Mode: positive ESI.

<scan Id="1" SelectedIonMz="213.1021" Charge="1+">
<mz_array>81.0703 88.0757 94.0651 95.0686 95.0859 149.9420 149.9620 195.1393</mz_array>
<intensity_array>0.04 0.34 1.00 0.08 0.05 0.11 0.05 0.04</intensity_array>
<ion>"C6H9+" "" "C6H8N+ from *Nc1ccccc1" "" "" "" "" ""</ion>
</scan>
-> [M+H]+ of C13H12N2O: 1,3-Diphenylurea, O=C(Nc1ccccc1)Nc1ccccc1. Observed at 3.9 min.
Structure candidates for C13H12N2O [M+H]+, most likely first: 1,3-Diphenylurea, O=C(Nc1ccccc1)Nc1ccccc1, p=94%; not listed, p=6%

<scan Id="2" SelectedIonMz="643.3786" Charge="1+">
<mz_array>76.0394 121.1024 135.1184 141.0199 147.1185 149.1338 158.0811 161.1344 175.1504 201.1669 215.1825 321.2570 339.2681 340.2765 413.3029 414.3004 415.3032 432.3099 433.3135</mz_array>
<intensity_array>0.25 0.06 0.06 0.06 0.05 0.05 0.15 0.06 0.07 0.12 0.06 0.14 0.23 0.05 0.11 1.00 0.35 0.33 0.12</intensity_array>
<ion>"C2H6NO2+" "" "" "" "" "" "C7H12NO3+" "" "" "" "" "C24H33+" "C24H35O+" "" "" "C26H40NO3+" "" "C26H42NO4+" ""</ion>
</scan>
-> C32H55N2O11+; most likely C32H51NO11 as [M+NH4]+. No structure assigned. Observed at 3.9 min.
Structure candidates for C32H51NO11 [M+NH4]+, most likely first: Glycochenodeoxycholic acid 3-glucuronide, CC(CCC(=O)NCC(=O)O)C1CCC2C3C(O)CC4CC(OC5OC(C(=O)O)C(O)C(O)C5O)CCC4(C)C3CCC12C, p=30%; not listed, p=70%

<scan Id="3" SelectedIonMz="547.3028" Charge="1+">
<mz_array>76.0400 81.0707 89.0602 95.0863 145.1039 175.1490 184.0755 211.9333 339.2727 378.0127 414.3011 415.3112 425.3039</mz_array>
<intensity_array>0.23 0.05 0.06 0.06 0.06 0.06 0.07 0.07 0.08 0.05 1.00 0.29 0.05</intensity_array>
<ion>"C2H6NO2+" "C6H9+" "C4H9O2+" "C7H11+" "C8H17S+" "C13H19+" "C12H10NO+" "" "C21H39OS+" "" "C23H44NO3S+" "" ""</ion>
</scan>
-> C26H47N2O8S+; most likely C26H43NO8S as [M+NH4]+. No structure assigned. Observed at 3.9 min.
Structure candidates for C26H43NO8S [M+NH4]+, most likely first: CC(CCC(=O)NCC(=O)O)C1CCC2C3C(O)CC4CC(OS(=O)(=O)O)CCC4(C)C3CCC12C, p=21%; glycochenodeoxycholic acid 7-sulfate, CC(CCC(=O)NCC(=O)O)C1CCC2C3C(OS(=O)(=O)O)CC4CC(O)CCC4(C)C3CCC12C, p=10%; glycodeoxycholic acid 3-sulfate, CC(CCC(=O)NCC(=O)O)C1CCC2C3CCC4CC(OS(=O)(=O)O)CCC4(C)C3CC(O)C12C, p=5%; not listed, p=64%

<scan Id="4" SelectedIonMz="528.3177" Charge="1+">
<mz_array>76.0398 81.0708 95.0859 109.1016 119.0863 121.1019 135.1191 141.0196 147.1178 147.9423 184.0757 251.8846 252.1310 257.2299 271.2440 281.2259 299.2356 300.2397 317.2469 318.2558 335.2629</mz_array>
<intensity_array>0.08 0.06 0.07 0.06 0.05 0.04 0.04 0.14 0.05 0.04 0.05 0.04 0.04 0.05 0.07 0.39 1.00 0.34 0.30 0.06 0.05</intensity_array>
<ion>"" "C6H9+" "C7H11+" "C8H13+" "C9H11+" "C9H13+" "" "" "C11H15+" "" "C12H10NO+" "" "" "" "" "C21H29+" "C21H31O+" "" "C21H33O2+" "" ""</ion>
</scan>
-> C27H46NO9+; most likely C27H42O9 as [M+NH4]+. No structure assigned. Observed at 4.0 min.
Structure candidates for C27H42O9 [M+NH4]+, most likely first: 17alpha-hydroxypregnanolone glucuronide, CC(=O)C1(O)CCC2C3CCC4CC(OC5OC(C(=O)O)C(O)C(O)C5O)CCC4(C)C3CCC21C, p=41%; CC12CCC(OC3OC(C(=O)O)C(O)C(O)C3O)CC1CCC1C2CCC2(C)C(C(=O)CO)CCC12, p=3%; CC12CCC(O)CC1CCC1C2CCC2(C)C(C(=O)COC3OC(C(=O)O)C(O)C(O)C3O)CCC12, p=3%; not listed, p=53%

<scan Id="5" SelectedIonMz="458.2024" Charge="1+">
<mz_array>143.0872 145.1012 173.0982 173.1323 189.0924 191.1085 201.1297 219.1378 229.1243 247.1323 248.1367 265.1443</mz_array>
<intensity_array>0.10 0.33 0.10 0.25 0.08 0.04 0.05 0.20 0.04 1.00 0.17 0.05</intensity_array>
<ion>"" "C11H13+" "" "C13H17+" "" "" "" "C14H19O2+" "" "C15H19O3+" "" "C15H21O4+"</ion>
</scan>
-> C21H32NO10+; most likely C21H28O10 as [M+NH4]+. No structure assigned. Observed at 3.1 min.

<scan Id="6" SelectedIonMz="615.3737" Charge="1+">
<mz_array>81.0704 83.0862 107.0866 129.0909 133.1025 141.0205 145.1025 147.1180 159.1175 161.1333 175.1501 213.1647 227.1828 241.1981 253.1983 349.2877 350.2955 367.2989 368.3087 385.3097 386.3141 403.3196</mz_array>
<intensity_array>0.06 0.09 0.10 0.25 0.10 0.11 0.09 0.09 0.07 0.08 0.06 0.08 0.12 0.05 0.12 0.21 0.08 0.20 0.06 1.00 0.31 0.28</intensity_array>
<ion>"C6H9+" "C6H11+" "" "C7H13O2+" "" "" "" "" "C12H15+" "C12H17+" "" "C16H21+" "" "" "" "" "" "" "" "C26H41O2+" "" "C26H43O3+"</ion>
</scan>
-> C32H55O11+; most likely C32H54O11 as [M+H]+. No structure assigned. Class: Steroids and steroid derivatives. Observed at 3.8 min.

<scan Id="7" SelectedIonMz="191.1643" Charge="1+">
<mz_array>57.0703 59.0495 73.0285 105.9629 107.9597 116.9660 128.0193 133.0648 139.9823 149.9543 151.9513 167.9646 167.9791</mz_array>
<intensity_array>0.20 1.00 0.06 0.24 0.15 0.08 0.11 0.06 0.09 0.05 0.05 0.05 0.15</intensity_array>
<ion>"C4H9+" "C3H7O+" "C3H5O2+" "" "" "" "" "" "" "" "" "" ""</ion>
</scan>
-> C10H23O3+; most likely C10H22O3 as [M+H]+. No structure assigned. Observed at 3.4 min.
Structure candidates for C10H22O3 [M+H]+, most likely first: 1-(1-butoxypropan-2-yloxy)propan-2-ol, CCCCOCC(C)OCC(C)O, p=21%; 3-(3-butoxypropoxy)propan-1-ol, CCCCOCCCOCCCO (in silico), p=5%; 2-(2-butoxypropoxy)propan-1-ol, CCCCOC(C)COC(C)CO, p=4%; not listed, p=70%

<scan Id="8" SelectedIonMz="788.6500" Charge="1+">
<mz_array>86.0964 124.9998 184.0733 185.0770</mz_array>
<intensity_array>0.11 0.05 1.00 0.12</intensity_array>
<ion>"C5H12N+" "C2H6O4P+" "C5H15NO4P+" ""</ion>
</scan>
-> Level 3: PC O-37:1 | C45H90NO7P | [M+H]+. Only the total of carbons and double bonds is known. Observed at 3.8 min.

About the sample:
Species: Homo sapiens
Acquired on: Q Exactive
Preparation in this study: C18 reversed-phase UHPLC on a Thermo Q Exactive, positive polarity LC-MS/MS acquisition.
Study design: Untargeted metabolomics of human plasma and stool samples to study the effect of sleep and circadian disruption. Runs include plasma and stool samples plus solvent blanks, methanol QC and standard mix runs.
Material: blood plasma
Method: C18 RP-UHPLC, positive mode, Q Exactive
Study: ONR HumanStudy
Keywords: Sleep
Repository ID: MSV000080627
